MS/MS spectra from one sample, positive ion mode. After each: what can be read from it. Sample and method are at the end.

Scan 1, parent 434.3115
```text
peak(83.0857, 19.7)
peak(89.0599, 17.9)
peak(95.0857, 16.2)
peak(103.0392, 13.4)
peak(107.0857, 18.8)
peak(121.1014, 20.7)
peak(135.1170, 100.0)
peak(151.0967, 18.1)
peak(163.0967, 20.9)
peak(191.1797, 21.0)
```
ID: Likely formula C22H40O7 ([M+NH4]+, ion C22H44NO7+). Retention 1134 s.

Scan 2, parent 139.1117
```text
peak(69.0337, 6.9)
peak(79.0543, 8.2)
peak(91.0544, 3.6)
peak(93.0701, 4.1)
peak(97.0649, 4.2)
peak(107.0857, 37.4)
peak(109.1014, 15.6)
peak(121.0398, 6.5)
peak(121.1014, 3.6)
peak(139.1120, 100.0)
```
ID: Ion formula C9H15O+; adduct and structure open. Retention 1109 s.

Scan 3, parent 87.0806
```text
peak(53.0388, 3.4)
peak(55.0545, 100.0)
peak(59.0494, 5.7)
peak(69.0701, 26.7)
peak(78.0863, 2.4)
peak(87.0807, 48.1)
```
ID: Likely formula C5H10O ([M+H]+, ion C5H11O+). Retention 1159 s.
Ranked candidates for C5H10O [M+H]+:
- Pentanal, CCCCC=O 6%
- 2-Pentanone, CCCC(C)=O 5%
- Isovaleraldehyde, CC(C)CC=O 5%
- other 84%

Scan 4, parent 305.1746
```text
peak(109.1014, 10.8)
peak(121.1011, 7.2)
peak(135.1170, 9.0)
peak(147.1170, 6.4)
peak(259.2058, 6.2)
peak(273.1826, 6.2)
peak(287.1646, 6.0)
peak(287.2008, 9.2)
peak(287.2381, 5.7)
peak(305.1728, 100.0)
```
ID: Ion formula C18H25O4+; adduct and structure open. Retention 1162 s.
Ranked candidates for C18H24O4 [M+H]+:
- Miliusol, CC(C)=CCCC(C)=CC1OC(=O)CC12CC(O)C=CC2=O 34%
- C=C1CCC(C2CC(=O)OC2=O)C(=O)CCC2C1CC2(C)C 3%
- other 63%

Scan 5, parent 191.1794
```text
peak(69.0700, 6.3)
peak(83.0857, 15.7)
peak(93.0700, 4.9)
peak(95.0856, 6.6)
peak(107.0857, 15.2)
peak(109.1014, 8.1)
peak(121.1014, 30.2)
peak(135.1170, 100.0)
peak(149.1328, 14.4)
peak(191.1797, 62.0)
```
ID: Ion formula C14H23+; adduct and structure open. Retention 1145 s.

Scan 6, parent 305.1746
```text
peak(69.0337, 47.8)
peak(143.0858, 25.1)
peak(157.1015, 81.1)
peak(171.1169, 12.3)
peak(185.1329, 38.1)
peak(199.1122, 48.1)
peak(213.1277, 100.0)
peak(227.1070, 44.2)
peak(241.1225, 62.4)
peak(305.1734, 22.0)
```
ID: Ion formula C18H25O4+; adduct and structure open. Retention 1128 s.

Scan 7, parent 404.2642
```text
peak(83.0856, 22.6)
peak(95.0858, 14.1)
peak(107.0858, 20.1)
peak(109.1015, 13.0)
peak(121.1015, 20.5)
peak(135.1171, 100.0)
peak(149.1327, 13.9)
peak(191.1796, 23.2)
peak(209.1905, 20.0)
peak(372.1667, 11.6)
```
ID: Likely formula C20H34O7 ([M+NH4]+, ion C20H38NO7+). Retention 1133 s.

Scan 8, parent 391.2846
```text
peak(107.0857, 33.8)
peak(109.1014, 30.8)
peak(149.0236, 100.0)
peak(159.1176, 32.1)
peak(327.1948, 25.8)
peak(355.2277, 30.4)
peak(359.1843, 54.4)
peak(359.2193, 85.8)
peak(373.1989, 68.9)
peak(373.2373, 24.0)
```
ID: Ion formula C24H39O4+; adduct and structure open. Retention 1069 s.

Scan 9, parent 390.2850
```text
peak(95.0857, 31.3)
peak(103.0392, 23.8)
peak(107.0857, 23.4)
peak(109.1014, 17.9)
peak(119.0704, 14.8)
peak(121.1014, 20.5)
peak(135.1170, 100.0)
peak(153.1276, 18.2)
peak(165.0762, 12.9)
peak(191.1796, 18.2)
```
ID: Likely formula C20H36O6 ([M+NH4]+, ion C20H40NO6+). Retention 1133 s.

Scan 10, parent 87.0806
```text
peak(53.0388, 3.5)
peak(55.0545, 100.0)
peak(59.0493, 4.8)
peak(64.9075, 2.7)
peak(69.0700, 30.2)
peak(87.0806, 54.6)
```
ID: Likely formula C5H10O ([M+H]+, ion C5H11O+). Class: Organooxygen compounds. Retention 1148 s.
Ranked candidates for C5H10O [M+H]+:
- Pentanal, CCCCC=O 6%
- 2-Pentanone, CCCC(C)=O 5%
- Isovaleraldehyde, CC(C)CC=O 5%
- other 84%

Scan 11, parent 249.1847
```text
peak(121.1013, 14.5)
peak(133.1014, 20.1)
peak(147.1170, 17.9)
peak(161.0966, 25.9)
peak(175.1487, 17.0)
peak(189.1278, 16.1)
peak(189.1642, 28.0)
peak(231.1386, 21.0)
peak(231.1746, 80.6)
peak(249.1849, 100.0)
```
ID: Likely formula C16H24O2 ([M+H]+, ion C16H25O2+). Retention 1090 s.

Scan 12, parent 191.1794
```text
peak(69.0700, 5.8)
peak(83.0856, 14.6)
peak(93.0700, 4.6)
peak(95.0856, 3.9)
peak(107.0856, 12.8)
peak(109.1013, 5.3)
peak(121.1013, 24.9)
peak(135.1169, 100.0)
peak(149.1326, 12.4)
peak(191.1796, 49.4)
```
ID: Ion formula C14H23+; adduct and structure open. Retention 1113 s.

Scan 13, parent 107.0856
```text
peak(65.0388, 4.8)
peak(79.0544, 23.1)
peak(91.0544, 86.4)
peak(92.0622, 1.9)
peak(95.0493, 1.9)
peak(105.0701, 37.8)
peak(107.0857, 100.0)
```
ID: Ion formula C8H11+; adduct and structure open. Retention 1106 s.

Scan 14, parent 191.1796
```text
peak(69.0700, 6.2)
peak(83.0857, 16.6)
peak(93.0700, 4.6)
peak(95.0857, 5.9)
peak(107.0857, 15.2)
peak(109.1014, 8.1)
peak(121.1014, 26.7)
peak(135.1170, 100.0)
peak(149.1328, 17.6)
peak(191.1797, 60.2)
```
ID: Ion formula C14H23+; adduct and structure open. Retention 1158 s.
Ranked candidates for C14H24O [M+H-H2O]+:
- CC(C)=CC1(O)C2(C)CCC(C2)C1(C)C 8%
- 2-methyl-4-(2,6,6-trimethylcyclohexen-1-yl)but-3-en-2-ol, CC1=C(C=CC(C)(C)O)C(C)(C)CCC1 4%
- 1,2,3,3,5,6-hexamethylbicyclo[2.2.2]oct-5-en-2-ol, CC1=C(C)C2(C)CCC1C(C)(C)C2(C)O 3%
- other 85%

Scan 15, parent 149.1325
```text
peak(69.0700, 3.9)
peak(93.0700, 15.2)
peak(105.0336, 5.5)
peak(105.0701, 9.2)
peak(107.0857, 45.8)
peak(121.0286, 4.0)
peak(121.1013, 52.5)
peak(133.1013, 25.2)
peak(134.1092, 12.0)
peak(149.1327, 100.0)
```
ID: Ion formula C11H17+; adduct and structure open. Retention 1105 s.

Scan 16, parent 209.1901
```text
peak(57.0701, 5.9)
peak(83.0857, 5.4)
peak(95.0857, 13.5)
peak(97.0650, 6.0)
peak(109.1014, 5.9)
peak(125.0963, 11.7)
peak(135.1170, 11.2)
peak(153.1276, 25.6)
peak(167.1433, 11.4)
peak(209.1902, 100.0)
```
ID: Ion formula C14H25O+; adduct and structure open. Retention 1134 s.

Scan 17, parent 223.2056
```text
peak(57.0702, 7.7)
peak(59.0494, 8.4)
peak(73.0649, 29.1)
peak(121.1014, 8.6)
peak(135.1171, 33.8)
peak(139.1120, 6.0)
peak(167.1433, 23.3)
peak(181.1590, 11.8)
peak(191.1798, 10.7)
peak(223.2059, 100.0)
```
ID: Likely formula C15H26O ([M+H]+, ion C15H27O+). Retention 1115 s.

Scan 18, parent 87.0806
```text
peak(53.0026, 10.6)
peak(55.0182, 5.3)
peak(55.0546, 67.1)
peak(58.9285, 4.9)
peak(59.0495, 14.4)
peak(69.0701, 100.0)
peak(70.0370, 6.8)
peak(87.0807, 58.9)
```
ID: Likely formula C5H10O ([M+H]+, ion C5H11O+). Class: Organooxygen compounds. Retention 1070 s.
Ranked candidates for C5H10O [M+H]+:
- Pentanal, CCCCC=O 6%
- 2-Pentanone, CCCC(C)=O 5%
- Isovaleraldehyde, CC(C)CC=O 5%
- other 84%

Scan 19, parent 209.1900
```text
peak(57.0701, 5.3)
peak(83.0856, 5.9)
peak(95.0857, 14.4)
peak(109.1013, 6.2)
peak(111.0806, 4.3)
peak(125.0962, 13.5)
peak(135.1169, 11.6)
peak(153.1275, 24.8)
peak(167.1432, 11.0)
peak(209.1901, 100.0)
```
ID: Ion formula C14H25O+; adduct and structure open. Retention 1123 s.

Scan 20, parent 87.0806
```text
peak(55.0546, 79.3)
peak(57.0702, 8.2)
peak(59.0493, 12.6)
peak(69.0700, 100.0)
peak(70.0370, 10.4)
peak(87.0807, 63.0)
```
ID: Likely formula C5H10O ([M+H]+, ion C5H11O+). Retention 1082 s.
Ranked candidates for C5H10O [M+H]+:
- Pentanal, CCCCC=O 37%
- Isovaleraldehyde, CC(C)CC=O 7%
- 2-methylbutanal, CCC(C)C=O 6%
- 2-methyl-3-buten-2-ol, C=CC(C)(C)O 5%
- other 45%

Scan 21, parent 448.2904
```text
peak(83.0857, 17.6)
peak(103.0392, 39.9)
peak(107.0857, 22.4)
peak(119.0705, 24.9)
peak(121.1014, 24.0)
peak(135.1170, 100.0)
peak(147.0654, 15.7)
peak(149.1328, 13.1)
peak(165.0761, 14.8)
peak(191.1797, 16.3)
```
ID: Likely formula C22H38O8 ([M+NH4]+, ion C22H42NO8+). Retention 1126 s.

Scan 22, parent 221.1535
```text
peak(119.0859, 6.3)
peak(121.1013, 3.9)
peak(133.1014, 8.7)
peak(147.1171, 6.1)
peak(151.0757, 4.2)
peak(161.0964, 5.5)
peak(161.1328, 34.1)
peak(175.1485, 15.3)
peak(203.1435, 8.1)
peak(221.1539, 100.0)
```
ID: Ion formula C14H21O2+; adduct and structure open. Retention 1074 s.

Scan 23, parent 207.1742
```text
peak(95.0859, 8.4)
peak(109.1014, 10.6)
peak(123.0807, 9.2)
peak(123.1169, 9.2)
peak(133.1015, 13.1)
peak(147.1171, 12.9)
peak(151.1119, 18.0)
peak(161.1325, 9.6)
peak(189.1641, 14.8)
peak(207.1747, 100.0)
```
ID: Ion formula C14H23O+; adduct and structure open. Retention 1095 s.
Ranked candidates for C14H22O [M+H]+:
- CC(=O)C(C)=CC1C(C)=CCCC1(C)C 8%
- alpha-Irone, CC(=O)C=CC1C(C)=CCC(C)C1(C)C 5%
- other 87%

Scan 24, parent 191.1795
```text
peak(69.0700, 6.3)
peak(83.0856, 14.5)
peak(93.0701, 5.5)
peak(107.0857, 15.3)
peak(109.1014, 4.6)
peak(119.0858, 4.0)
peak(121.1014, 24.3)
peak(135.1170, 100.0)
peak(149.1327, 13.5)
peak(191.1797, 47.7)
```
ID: Ion formula C14H23+; adduct and structure open. Retention 1135 s.

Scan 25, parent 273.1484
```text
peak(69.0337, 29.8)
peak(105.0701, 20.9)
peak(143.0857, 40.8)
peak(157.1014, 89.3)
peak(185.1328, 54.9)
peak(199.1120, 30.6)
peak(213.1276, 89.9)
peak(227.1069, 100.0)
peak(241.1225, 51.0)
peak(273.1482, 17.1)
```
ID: Ion formula C17H21O3+; adduct and structure open. Retention 1132 s.

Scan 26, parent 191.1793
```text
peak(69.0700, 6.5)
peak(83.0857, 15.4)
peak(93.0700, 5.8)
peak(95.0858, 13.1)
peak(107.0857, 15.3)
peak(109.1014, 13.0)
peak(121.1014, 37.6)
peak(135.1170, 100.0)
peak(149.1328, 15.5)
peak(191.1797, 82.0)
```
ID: Ion formula C14H23+; adduct and structure open. Retention 1169 s.
Ranked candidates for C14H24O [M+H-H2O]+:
- CC(C)=CC1(O)C2(C)CCC(C2)C1(C)C 8%
- 2-methyl-4-(2,6,6-trimethylcyclohexen-1-yl)but-3-en-2-ol, CC1=C(C=CC(C)(C)O)C(C)(C)CCC1 4%
- 1,2,3,3,5,6-hexamethylbicyclo[2.2.2]oct-5-en-2-ol, CC1=C(C)C2(C)CCC1C(C)(C)C2(C)O 3%
- other 85%

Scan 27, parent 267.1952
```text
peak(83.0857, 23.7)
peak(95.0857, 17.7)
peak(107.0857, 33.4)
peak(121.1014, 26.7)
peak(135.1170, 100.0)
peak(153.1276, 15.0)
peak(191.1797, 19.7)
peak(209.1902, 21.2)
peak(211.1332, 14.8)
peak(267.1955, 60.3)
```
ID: Level 3: related to the [M+H-H2O]+ ion of 2,4,7,9-Tetramethyl-5-decyne-4,7-diol, CC(C)CC(C)(O)C#CC(C)(O)CC(C)C, with +C2H2O2 (+58.0055 Da). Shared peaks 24, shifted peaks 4. That gives C16H27O3+. The formula is firmer than the structure. Retention 1125 s.

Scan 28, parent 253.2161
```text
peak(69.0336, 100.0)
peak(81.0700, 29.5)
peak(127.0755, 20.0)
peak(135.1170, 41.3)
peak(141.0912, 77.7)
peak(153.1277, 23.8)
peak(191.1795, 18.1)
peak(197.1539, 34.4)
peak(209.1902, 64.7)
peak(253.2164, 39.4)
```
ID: Ion formula C16H29O2+; adduct and structure open. Retention 1137 s.

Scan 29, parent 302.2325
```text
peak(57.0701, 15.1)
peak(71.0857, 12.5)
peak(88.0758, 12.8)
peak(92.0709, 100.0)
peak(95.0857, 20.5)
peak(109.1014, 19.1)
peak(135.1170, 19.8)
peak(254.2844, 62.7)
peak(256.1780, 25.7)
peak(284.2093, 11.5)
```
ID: Ion formula C16H32NO4+; adduct and structure open. Retention 1115 s.

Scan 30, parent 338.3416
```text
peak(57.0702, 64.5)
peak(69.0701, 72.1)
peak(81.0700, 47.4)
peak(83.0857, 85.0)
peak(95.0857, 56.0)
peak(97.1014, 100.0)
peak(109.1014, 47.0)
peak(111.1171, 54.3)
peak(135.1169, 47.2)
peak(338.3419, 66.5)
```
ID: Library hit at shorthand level: FA 22:1 amide | C22H43NO | [M+H]+. The chain is known only by its carbons and double bonds. Compound class: fatty acid amide. Retention 1162 s.

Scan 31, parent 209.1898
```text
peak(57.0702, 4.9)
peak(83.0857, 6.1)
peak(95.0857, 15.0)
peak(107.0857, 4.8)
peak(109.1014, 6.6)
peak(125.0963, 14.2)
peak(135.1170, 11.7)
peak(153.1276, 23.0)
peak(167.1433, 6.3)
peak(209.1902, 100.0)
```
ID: Ion formula C14H25O+; adduct and structure open. Retention 1102 s.
Ranked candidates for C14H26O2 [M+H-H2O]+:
- 2,4,7,9-Tetramethyl-5-decyne-4,7-diol, CC(C)CC(C)(O)C#CC(C)(O)CC(C)C 30%
- other 70%

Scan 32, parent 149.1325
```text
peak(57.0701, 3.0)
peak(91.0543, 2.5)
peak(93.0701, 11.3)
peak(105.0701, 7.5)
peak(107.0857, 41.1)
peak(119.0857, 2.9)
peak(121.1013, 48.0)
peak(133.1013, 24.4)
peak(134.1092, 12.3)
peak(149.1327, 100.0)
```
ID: Ion formula C11H17+; adduct and structure open. Retention 1127 s.

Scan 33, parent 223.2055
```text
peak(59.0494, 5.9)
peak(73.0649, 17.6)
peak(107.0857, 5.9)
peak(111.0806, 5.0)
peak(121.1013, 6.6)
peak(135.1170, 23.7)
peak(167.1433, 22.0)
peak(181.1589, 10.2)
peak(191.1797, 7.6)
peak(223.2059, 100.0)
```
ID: Likely formula C15H26O ([M+H]+, ion C15H27O+). Retention 1126 s.

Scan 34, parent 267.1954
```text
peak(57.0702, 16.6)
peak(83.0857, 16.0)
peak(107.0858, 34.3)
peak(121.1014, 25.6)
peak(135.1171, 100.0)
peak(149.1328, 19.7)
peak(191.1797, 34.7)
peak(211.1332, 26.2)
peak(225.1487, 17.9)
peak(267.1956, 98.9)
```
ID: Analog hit: 2,4,7,9-Tetramethyl-5-decyne-4,7-diol | CC(C)CC(C)(O)C#CC(C)(O)CC(C)C | [M+H-H2O]+ | delta +58.0055 | +C2H2O2. (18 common, 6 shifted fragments) That gives C16H27O3+. The formula is firmer than the structure. Retention 1104 s.

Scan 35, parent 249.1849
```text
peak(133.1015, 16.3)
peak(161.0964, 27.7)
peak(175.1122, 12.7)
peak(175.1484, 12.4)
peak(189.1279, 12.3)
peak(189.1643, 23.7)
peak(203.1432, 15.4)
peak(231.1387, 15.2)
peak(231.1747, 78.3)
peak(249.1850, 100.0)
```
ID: Likely formula C16H24O2 ([M+H]+, ion C16H25O2+). Retention 1076 s.

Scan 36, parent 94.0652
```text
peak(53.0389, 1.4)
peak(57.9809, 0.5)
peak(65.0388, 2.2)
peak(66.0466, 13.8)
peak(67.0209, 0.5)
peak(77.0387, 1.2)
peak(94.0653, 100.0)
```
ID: Ion formula C6H8N+; adduct and structure open. Retention 1084 s.

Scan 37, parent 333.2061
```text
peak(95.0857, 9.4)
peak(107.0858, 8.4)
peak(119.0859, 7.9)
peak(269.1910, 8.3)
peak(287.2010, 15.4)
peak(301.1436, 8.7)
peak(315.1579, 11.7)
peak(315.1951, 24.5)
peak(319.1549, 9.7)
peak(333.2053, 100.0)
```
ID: Ion formula C20H29O4+; adduct and structure open. Retention 1082 s.

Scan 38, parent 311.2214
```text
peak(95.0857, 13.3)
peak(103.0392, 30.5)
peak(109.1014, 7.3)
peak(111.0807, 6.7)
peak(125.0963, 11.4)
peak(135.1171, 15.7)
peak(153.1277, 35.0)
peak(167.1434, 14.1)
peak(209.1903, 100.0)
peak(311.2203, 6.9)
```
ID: Ion formula C18H31O4+; adduct and structure open. This ion alone may not settle the call. Retention 1129 s.

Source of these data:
MS platform: Q Exactive HF
Method: LC-HRMS Q Exactive HF, positive mode
Extract: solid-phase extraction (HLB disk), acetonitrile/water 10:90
Setting: river, Luxembourg monitoring
Material: river surface water
Title: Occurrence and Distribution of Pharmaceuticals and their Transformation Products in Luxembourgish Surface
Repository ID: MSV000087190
